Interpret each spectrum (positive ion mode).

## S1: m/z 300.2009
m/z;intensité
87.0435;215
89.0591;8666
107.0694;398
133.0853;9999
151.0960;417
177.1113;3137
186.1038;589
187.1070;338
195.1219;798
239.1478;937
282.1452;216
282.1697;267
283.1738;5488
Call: C12H26O7, seen as [M+NH4]+; assigned to Hexaethylene glycol, OCCOCCOCCOCCOCCOCCO. Confidence 0.94. Observed at 2.6 min.
Ranked candidates for C12H26O7 [M+NH4]+: Hexaethylene glycol, OCCOCCOCCOCCOCCOCCO (0.94); none of these (0.06)
Peaks: m/z 283.1738 C12H27O7+ (NH3 lost); m/z 239.1478 C10H23O6+ (C2H7NO lost); m/z 195.1219 C8H19O5+ (C4H11NO2 lost); m/z 151.0960 C6H15O4+ (C6H15NO3 lost); m/z 133.0853 C6H13O3+ (C6H17NO4 lost); m/z 89.0591 C4H9O2+

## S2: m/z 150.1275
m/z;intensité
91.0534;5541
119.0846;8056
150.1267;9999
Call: The ion is C10H16N+. Class: Benzene and substituted derivatives. Confidence 1.00. Observed at 2.7 min.
Peaks: m/z 150.1267 C10H16N+ (precursor); m/z 119.0846 C9H11+ (CH5N lost); m/z 91.0534 C7H7+ (C3H9N lost)

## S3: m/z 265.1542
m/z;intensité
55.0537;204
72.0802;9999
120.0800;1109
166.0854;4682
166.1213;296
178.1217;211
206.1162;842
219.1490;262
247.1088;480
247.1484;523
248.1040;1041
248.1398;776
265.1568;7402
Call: [M+H]+ of Valylphenylalanine (C14H20N2O3); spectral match. CC(C)C(N)C(=O)NC(Cc1ccccc1)C(=O)O. Belongs to Carboxylic acids and derivatives. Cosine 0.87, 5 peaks. Observed at 2.8 min.
Peaks: m/z 166.0854 C9H12NO2+ (C5H9NO lost); m/z 120.0800 C8H10N+ phenylalanine immonium; m/z 72.0802 C4H10N+ valine immonium; m/z 55.0537 C4H7+

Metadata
Source given for the study: environmental samples
Instrument: LTQ Orbitrap Elite
Sample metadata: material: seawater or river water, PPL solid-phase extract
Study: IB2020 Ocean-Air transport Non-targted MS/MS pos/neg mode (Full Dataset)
